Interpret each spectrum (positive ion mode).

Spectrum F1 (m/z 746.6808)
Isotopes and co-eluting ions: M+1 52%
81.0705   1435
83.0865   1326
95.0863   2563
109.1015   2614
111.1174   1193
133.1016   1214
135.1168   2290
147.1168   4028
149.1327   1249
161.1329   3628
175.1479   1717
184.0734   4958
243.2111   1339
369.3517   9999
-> cholesteryl ester; CE 24:4; C51H84O2; [M+NH4]+. Retention 3.7 min. Collision energy 30.
Peaks:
  m/z 81.0705 C6H9+
  m/z 83.0865 C6H11+
  m/z 95.0863 C7H11+
  m/z 109.1015 C8H13+
  m/z 111.1174 C8H15+
  m/z 133.1016 C10H13+
  m/z 135.1168 C10H15+
  m/z 147.1168 C11H15+
  m/z 149.1327 C11H17+
  m/z 161.1329 C12H17+
  m/z 243.2111 C18H27+

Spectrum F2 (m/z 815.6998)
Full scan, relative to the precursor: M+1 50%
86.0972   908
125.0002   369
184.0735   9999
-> sphingomyelin; SM 42:1;O2; C47H95N2O6P; [M+H]+. Retention 3.3 min. Collision energy 30.
Peaks:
  m/z 86.0972 C5H12N+
  m/z 184.0735 C5H15NO4P+

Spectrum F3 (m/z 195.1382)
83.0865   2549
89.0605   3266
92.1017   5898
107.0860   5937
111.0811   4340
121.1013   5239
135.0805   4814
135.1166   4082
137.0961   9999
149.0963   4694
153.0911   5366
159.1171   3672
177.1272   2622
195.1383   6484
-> Ion C12H19O2+, likely [M+H]+ of C12H18O2; structure open. Confidence 0.97. Retention 4.4 min. Collision energy 30.
Possible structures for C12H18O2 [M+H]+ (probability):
  C=C(C)C1CC=C(C)C(OC(C)=O)C1: 30%
  none of these: 70%
Peaks:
  m/z 83.0865 C6H11+
  m/z 107.0860 C8H11+ (loss of C4H8O2)
  m/z 111.0811 C7H11O+ (loss of C5H8O)
  m/z 121.1013 C9H13+ (loss of C3H6O2)
  m/z 135.0805 C9H11O+ (loss of C3H8O)
  m/z 137.0961 C9H13O+ (loss of C3H6O)
  m/z 149.0963 C10H13O+ (loss of C2H6O)
  m/z 153.0911 C9H13O2+ (loss of C3H6)
  m/z 159.1171 C12H15+ (loss of 2 H2O)
  m/z 195.1383 C12H19O2+ precursor

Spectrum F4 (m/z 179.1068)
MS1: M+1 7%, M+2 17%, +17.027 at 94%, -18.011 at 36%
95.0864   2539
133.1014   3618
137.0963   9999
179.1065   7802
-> Ion C11H15O2+, likely [M+H]+ of C11H14O2; structure open. Confidence 0.91. Retention 5.0 min. Collision energy 30.
Peaks:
  m/z 95.0864 C7H11+ (loss of C4H4O2)
  m/z 133.1014 C10H13+ (loss of CH2O2)
  m/z 137.0963 C9H13O+ (loss of C2H2O)
  m/z 179.1065 C11H15O2+ precursor

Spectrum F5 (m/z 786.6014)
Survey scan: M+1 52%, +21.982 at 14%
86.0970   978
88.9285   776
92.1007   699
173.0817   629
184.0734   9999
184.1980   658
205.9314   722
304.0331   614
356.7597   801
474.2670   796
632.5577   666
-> Lipid: PC 36:2 (C44H84NO8P, [M+H]+). Sum composition; the individual chains are not resolved. Retention 4.3 min. Collision energy 30.
Peaks:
  m/z 86.0970 C5H12N+
  m/z 173.0817 C8H13O4+
  m/z 184.0734 C5H15NO4P+

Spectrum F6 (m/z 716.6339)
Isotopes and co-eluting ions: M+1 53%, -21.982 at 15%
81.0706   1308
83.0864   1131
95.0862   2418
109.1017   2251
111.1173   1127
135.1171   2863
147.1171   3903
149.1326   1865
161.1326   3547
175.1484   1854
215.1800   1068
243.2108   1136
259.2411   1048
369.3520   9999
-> Fragments are those of a cholesteryl ester. Mass fits CE 22:5, C49H78O2, as [M+NH4]+. The chain is known only by its carbons and double bonds. Retention 3.7 min. Collision energy 30.
Peaks:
  m/z 81.0706 C6H9+
  m/z 83.0864 C6H11+
  m/z 95.0862 C7H11+
  m/z 109.1017 C8H13+
  m/z 111.1173 C8H15+
  m/z 135.1171 C10H15+
  m/z 147.1171 C11H15+
  m/z 149.1326 C11H17+
  m/z 161.1326 C12H17+
  m/z 175.1484 C13H19+
  m/z 215.1800 C16H23+

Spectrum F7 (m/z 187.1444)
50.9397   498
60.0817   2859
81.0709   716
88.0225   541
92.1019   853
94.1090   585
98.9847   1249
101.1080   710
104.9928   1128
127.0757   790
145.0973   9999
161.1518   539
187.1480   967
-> The ion is C9H19N2O2+. This ion alone may not settle the call. Confidence 0.95. Retention 5.0 min. Collision energy 30.
Peaks:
  m/z 60.0817 C3H10N+
  m/z 81.0709 C6H9+
  m/z 101.1080 C5H13N2+ (loss of C4H6O2)
  m/z 127.0757 C7H11O2+ (loss of C2H8N2)
  m/z 145.0973 C6H13N2O2+ (loss of C3H6)

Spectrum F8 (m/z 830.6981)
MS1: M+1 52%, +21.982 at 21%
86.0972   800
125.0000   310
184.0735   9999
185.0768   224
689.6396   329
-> Lipid: PC O-40:1 (C48H96NO7P, [M+H]+). Sum composition; the individual chains are not resolved. Retention 3.2 min. Collision energy 30.
Peaks:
  m/z 86.0972 C5H12N+
  m/z 184.0735 C5H15NO4P+

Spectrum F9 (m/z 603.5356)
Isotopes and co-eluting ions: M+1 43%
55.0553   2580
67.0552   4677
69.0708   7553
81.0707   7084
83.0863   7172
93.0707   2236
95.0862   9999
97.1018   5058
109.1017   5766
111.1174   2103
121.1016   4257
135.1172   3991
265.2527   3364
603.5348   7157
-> Ion C39H71O4+, likely [M+H-H2O]+ of C39H72O5; structure open. Likely class: Glycerolipids. Confidence 0.95. Retention 3.4 min. Collision energy 30.
Peaks:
  m/z 55.0553 C4H7+
  m/z 67.0552 C5H7+
  m/z 69.0708 C5H9+
  m/z 81.0707 C6H9+
  m/z 83.0863 C6H11+
  m/z 93.0707 C7H9+
  m/z 95.0862 C7H11+
  m/z 97.1018 C7H13+
  m/z 109.1017 C8H13+
  m/z 111.1174 C8H15+
  m/z 121.1016 C9H13+
  m/z 135.1172 C10H15+
  m/z 603.5348 C39H71O4+ precursor

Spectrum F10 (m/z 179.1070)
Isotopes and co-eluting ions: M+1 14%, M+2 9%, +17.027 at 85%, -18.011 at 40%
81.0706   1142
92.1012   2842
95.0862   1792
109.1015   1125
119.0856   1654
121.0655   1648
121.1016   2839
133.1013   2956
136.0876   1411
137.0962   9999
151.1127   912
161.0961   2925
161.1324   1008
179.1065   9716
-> The ion is C11H15O2+. Confidence 1.00. Retention 4.3 min. Collision energy 30.
Peaks:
  m/z 81.0706 C6H9+ (loss of C5H6O2)
  m/z 95.0862 C7H11+ (loss of C4H4O2)
  m/z 109.1015 C8H13+ (loss of C3H2O2)
  m/z 119.0856 C9H11+ (loss of C2H4O2)
  m/z 121.0655 C8H9O+ (loss of C3H6O)
  m/z 121.1016 C9H13+ (loss of C2H2O2)
  m/z 133.1013 C10H13+ (loss of CH2O2)
  m/z 137.0962 C9H13O+ (loss of C2H2O)
  m/z 151.1127 C10H15O+ (loss of CO)
  m/z 161.0961 C11H13O+ (loss of H2O)
  m/z 179.1065 C11H15O2+ precursor

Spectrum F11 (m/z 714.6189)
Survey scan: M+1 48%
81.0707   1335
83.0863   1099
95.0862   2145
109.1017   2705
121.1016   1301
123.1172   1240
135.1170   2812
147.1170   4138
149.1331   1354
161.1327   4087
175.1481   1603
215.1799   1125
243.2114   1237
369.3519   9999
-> Fragments are those of a cholesteryl ester. Mass fits CE 22:6, C49H76O2, as [M+NH4]+. The chain is known only by its carbons and double bonds. Retention 3.5 min. Collision energy 30.
Peaks:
  m/z 81.0707 C6H9+
  m/z 83.0863 C6H11+
  m/z 95.0862 C7H11+
  m/z 109.1017 C8H13+
  m/z 121.1016 C9H13+
  m/z 123.1172 C9H15+
  m/z 135.1170 C10H15+
  m/z 147.1170 C11H15+
  m/z 149.1331 C11H17+
  m/z 161.1327 C12H17+
  m/z 215.1799 C16H23+
  m/z 243.2114 C18H27+

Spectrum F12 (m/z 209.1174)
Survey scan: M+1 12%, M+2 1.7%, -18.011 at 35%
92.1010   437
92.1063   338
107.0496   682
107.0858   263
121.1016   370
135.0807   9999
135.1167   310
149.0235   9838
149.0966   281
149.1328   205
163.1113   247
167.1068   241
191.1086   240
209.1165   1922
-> The ion is C12H17O3+. May be an in-source fragment. Confidence 0.99. Retention 4.7 min. Collision energy 30.
Peaks:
  m/z 107.0496 C7H7O+
  m/z 135.0807 C9H11O+ (loss of C3H6O2)
  m/z 209.1165 C12H17O3+ precursor

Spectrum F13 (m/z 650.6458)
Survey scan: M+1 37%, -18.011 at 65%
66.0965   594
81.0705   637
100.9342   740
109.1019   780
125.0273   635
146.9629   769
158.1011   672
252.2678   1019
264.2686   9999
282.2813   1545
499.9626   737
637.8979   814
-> Head-group and chain ions give ceramide: Cer 18:1;O2/24:0, C42H83NO3, [M+H]+. Retention 3.5 min. Collision energy 30.
Peaks:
  m/z 81.0705 C6H9+
  m/z 109.1019 C8H13+
  m/z 282.2813 C18H36NO+

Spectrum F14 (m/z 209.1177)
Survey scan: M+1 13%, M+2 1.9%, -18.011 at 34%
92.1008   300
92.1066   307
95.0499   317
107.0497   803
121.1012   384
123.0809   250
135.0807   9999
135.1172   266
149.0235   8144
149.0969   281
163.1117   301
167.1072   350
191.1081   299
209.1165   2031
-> The ion is C12H17O3+. May be an in-source fragment. Confidence 0.99. Retention 3.8 min. Collision energy 30.
Peaks:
  m/z 107.0497 C7H7O+
  m/z 135.0807 C9H11O+ (loss of C3H6O2)
  m/z 209.1165 C12H17O3+ precursor

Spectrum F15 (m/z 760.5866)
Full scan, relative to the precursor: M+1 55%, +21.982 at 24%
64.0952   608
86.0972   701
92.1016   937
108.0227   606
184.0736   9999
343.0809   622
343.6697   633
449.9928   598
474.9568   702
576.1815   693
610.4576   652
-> phosphatidylcholine; PC 34:1; C42H82NO8P; [M+H]+. Sum composition; the individual chains are not resolved. Retention 4.8 min. Collision energy 30.
Peaks:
  m/z 86.0972 C5H12N+
  m/z 184.0736 C5H15NO4P+

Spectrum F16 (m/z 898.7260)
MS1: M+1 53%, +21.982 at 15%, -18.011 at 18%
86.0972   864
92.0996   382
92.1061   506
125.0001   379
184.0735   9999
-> Level 3: PC 44:2 | C52H100NO8P | [M+H]+. Sum composition; the individual chains are not resolved. Retention 3.3 min. Collision energy 30.
Peaks:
  m/z 86.0972 C5H12N+
  m/z 184.0735 C5H15NO4P+

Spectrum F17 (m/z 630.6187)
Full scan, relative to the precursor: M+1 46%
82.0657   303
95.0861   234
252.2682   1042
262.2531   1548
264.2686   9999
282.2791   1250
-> ceramide; Cer 18:1;O2/24:1; C42H81NO3; [M+H-H2O]+. Retention 3.2 min. Collision energy 30.

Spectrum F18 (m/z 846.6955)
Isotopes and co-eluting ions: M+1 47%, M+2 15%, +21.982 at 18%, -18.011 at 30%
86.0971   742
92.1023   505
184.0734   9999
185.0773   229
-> PC 40:0, C48H96NO8P, [M+H]+; phosphatidylcholine by its class-specific fragments. Retention 3.3 min. Collision energy 30.
Peaks:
  m/z 86.0971 C5H12N+
  m/z 184.0734 C5H15NO4P+

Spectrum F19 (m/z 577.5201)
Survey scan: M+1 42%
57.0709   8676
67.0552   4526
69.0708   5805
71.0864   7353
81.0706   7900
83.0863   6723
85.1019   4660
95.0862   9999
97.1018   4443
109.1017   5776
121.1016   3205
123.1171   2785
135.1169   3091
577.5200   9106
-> The ion is C37H69O4+. Confidence 1.00. Retention 3.4 min. Collision energy 30.
Peaks:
  m/z 57.0709 C4H9+
  m/z 67.0552 C5H7+
  m/z 69.0708 C5H9+
  m/z 71.0864 C5H11+
  m/z 81.0706 C6H9+
  m/z 83.0863 C6H11+
  m/z 85.1019 C6H13+
  m/z 95.0862 C7H11+
  m/z 97.1018 C7H13+
  m/z 109.1017 C8H13+
  m/z 121.1016 C9H13+
  m/z 123.1171 C9H15+
  m/z 135.1169 C10H15+
  m/z 577.5200 C37H69O4+ precursor

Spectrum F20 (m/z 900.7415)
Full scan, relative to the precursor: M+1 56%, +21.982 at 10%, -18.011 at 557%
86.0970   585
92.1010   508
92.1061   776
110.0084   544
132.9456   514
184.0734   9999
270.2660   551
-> Lipid: PC 44:1 (C52H102NO8P, [M+H]+). Sum composition; the individual chains are not resolved. Retention 3.4 min. Collision energy 30.
Peaks:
  m/z 86.0970 C5H12N+
  m/z 110.0084 CH4NO5+
  m/z 184.0734 C5H15NO4P+

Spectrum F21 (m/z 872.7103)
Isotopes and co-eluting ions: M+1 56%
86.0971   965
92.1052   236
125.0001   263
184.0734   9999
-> Level 3: PC 42:1 | C50H98NO8P | [M+H]+. Sum composition; the individual chains are not resolved. Retention 3.3 min. Collision energy 30.
Peaks:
  m/z 86.0971 C5H12N+
  m/z 184.0734 C5H15NO4P+

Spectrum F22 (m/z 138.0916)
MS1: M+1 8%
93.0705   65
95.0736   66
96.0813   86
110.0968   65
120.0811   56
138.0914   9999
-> The ion is C8H12NO+. Confidence 1.00. Retention 4.0 min. Collision energy 30.
Peaks:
  m/z 93.0705 C7H9+ (loss of CH3NO)
  m/z 96.0813 C6H10N+ (loss of C2H2O)
  m/z 110.0968 C7H12N+ (loss of CO)
  m/z 120.0811 C8H10N+ (loss of H2O)
  m/z 138.0914 C8H12NO+ precursor

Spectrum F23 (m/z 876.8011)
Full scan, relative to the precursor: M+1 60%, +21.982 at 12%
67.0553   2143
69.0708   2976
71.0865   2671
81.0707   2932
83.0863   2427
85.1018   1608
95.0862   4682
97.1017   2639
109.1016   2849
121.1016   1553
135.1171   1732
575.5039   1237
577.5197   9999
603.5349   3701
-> Lipid: TG 52:2 (C55H102O6, [M+NH4]+). Retention 3.6 min. Collision energy 30.
Peaks:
  m/z 67.0553 C5H7+
  m/z 69.0708 C5H9+
  m/z 71.0865 C5H11+
  m/z 81.0707 C6H9+
  m/z 83.0863 C6H11+
  m/z 85.1018 C6H13+
  m/z 95.0862 C7H11+
  m/z 97.1017 C7H13+
  m/z 109.1016 C8H13+
  m/z 121.1016 C9H13+
  m/z 135.1171 C10H15+

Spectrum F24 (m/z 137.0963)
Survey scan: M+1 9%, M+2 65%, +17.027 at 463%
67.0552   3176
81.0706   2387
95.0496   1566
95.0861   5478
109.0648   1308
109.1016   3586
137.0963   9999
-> The ion is C9H13O+. Confidence 1.00. Retention 5.0 min. Collision energy 30.
Peaks:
  m/z 67.0552 C5H7+ (loss of C4H6O)
  m/z 81.0706 C6H9+ (loss of C3H4O)
  m/z 95.0496 C6H7O+ (loss of C3H6)
  m/z 95.0861 C7H11+ (loss of C2H2O)
  m/z 109.0648 C7H9O+ (loss of C2H4)
  m/z 109.1016 C8H13+ (loss of CO)
  m/z 137.0963 C9H13O+ precursor

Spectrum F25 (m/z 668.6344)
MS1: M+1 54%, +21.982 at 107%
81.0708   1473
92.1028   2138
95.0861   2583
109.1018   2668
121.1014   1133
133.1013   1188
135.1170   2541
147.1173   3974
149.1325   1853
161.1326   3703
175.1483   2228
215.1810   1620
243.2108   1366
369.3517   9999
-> Lipid: CE 18:1 (C45H78O2, [M+NH4]+). Retention 3.6 min. Collision energy 30.
Peaks:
  m/z 81.0708 C6H9+
  m/z 95.0861 C7H11+
  m/z 109.1018 C8H13+
  m/z 121.1014 C9H13+
  m/z 133.1013 C10H13+
  m/z 135.1170 C10H15+
  m/z 147.1173 C11H15+
  m/z 149.1325 C11H17+
  m/z 161.1326 C12H17+
  m/z 175.1483 C13H19+
  m/z 215.1810 C16H23+

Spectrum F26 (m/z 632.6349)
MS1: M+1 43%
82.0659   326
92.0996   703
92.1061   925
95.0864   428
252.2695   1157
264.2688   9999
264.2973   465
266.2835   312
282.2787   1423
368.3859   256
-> [M+H-H2O]+ of Cer 18:1;O2/24:0, C42H83NO3 (rule-based lipid annotation). Double-bond positions are not determined. Retention 3.4 min. Collision energy 30.
Peaks:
  m/z 95.0864 C7H11+
  m/z 252.2695 C17H34N+

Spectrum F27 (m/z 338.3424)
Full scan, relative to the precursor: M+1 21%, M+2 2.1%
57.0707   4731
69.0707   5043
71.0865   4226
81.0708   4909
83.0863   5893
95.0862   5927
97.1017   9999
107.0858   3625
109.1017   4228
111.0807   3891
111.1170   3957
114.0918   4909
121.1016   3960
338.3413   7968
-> Level 3: C22H43NO | [M+H]+ | FA 22:1 amide or isomer. Retention 3.8 min. Collision energy 30.
Peaks:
  m/z 57.0707 C4H9+
  m/z 69.0707 C5H9+
  m/z 71.0865 C5H11+
  m/z 81.0708 C6H9+
  m/z 83.0863 C6H11+
  m/z 95.0862 C7H11+
  m/z 97.1017 C7H13+
  m/z 107.0858 C8H11+
  m/z 109.1017 C8H13+
  m/z 111.0807 C7H11O+
  m/z 111.1170 C8H15+
  m/z 114.0918 C6H12NO+
  m/z 121.1016 C9H13+
  m/z 338.3413 C22H44NO+ precursor

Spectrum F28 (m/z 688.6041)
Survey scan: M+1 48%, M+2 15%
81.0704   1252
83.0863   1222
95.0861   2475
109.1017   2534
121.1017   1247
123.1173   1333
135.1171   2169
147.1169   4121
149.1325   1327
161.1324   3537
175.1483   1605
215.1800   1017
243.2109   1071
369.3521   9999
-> [M+NH4]+ of CE 20:5, C47H74O2 (rule-based lipid annotation). Retention 3.5 min. Collision energy 30.
Peaks:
  m/z 81.0704 C6H9+
  m/z 83.0863 C6H11+
  m/z 95.0861 C7H11+
  m/z 109.1017 C8H13+
  m/z 121.1017 C9H13+
  m/z 123.1173 C9H15+
  m/z 135.1171 C10H15+
  m/z 147.1169 C11H15+
  m/z 149.1325 C11H17+
  m/z 161.1324 C12H17+
  m/z 175.1483 C13H19+
  m/z 215.1800 C16H23+

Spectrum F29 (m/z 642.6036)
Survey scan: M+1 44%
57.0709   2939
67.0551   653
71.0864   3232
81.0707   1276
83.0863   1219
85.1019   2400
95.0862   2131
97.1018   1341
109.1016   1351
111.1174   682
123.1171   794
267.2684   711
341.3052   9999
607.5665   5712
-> Lipid: DG 18:0_18:0 (C39H76O5, [M+NH4]+). Retention 3.3 min. Collision energy 30.
Peaks:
  m/z 57.0709 C4H9+
  m/z 67.0551 C5H7+
  m/z 71.0864 C5H11+
  m/z 81.0707 C6H9+
  m/z 83.0863 C6H11+
  m/z 85.1019 C6H13+
  m/z 95.0862 C7H11+
  m/z 97.1018 C7H13+
  m/z 109.1016 C8H13+
  m/z 111.1174 C8H15+
  m/z 123.1171 C9H15+

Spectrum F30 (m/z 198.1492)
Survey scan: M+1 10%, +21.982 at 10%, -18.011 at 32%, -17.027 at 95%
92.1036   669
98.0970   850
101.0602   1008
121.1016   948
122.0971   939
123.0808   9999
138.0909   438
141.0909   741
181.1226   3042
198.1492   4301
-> The ion is C11H20NO2+. Confidence 1.00. Retention 4.6 min. Collision energy 30.
Peaks:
  m/z 98.0970 C6H12N+
  m/z 101.0602 C5H9O2+ (loss of C6H11N)
  m/z 121.1016 C9H13+ (loss of C2H7NO2)
  m/z 122.0971 C8H12N+ (loss of C3H8O2)
  m/z 123.0808 C8H11O+ (loss of C3H9NO)
  m/z 141.0909 C8H13O2+ (loss of C3H7N)
  m/z 181.1226 C11H17O2+ (loss of NH3)
  m/z 198.1492 C11H20NO2+ precursor

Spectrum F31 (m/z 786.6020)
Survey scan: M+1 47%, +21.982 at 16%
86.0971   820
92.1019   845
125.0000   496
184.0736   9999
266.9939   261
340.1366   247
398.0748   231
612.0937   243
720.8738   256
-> PC 36:2, C44H84NO8P, [M+H]+; phosphatidylcholine by its class-specific fragments. Sum composition; the individual chains are not resolved. Retention 3.4 min. Collision energy 30.
Peaks:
  m/z 86.0971 C5H12N+
  m/z 125.0000 C2H6O4P+
  m/z 184.0736 C5H15NO4P+

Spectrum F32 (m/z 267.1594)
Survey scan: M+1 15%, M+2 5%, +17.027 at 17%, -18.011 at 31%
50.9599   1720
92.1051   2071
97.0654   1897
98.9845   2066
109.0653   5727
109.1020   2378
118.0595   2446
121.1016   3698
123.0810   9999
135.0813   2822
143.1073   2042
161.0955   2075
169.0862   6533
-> The ion is C15H23O4+. Confidence 1.00. Retention 4.5 min. Collision energy 30.
Peaks:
  m/z 97.0654 C6H9O+
  m/z 109.0653 C7H9O+
  m/z 109.1020 C8H13+
  m/z 121.1016 C9H13+
  m/z 123.0810 C8H11O+
  m/z 135.0813 C9H11O+
  m/z 143.1073 C8H15O2+
  m/z 169.0862 C9H13O3+ (loss of C6H10O)

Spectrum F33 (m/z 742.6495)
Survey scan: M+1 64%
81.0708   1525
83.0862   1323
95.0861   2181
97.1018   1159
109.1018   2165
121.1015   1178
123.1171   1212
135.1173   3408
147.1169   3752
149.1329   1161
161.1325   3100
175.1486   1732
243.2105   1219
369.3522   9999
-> CE 24:6, C51H80O2, [M+NH4]+; cholesteryl ester by its class-specific fragments. The chain is known only by its carbons and double bonds. Retention 3.6 min. Collision energy 30.
Peaks:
  m/z 81.0708 C6H9+
  m/z 83.0862 C6H11+
  m/z 95.0861 C7H11+
  m/z 97.1018 C7H13+
  m/z 109.1018 C8H13+
  m/z 121.1015 C9H13+
  m/z 123.1171 C9H15+
  m/z 135.1173 C10H15+
  m/z 147.1169 C11H15+
  m/z 149.1329 C11H17+
  m/z 161.1325 C12H17+
  m/z 175.1486 C13H19+
  m/z 369.3522 C27H45+

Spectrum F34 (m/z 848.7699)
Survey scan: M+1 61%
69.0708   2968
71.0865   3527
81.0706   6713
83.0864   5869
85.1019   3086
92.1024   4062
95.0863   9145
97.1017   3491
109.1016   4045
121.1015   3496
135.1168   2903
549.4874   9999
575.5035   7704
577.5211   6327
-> Lipid: TG 50:2 (C53H98O6, [M+NH4]+). Only the total of carbons and double bonds is known. Retention 3.6 min. Collision energy 30.
Peaks:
  m/z 69.0708 C5H9+
  m/z 71.0865 C5H11+
  m/z 81.0706 C6H9+
  m/z 83.0864 C6H11+
  m/z 85.1019 C6H13+
  m/z 95.0863 C7H11+
  m/z 97.1017 C7H13+
  m/z 109.1016 C8H13+
  m/z 121.1015 C9H13+
  m/z 135.1168 C10H15+
  m/z 577.5211 C37H69O4+

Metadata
Organism: Homo sapiens
Mass spectrometer: Thermo Q Exactive Orbitrap
Material: melanoma cells
Strain: A375
Extract: methanol
Method: positive ion mode, C18 reversed phase
Run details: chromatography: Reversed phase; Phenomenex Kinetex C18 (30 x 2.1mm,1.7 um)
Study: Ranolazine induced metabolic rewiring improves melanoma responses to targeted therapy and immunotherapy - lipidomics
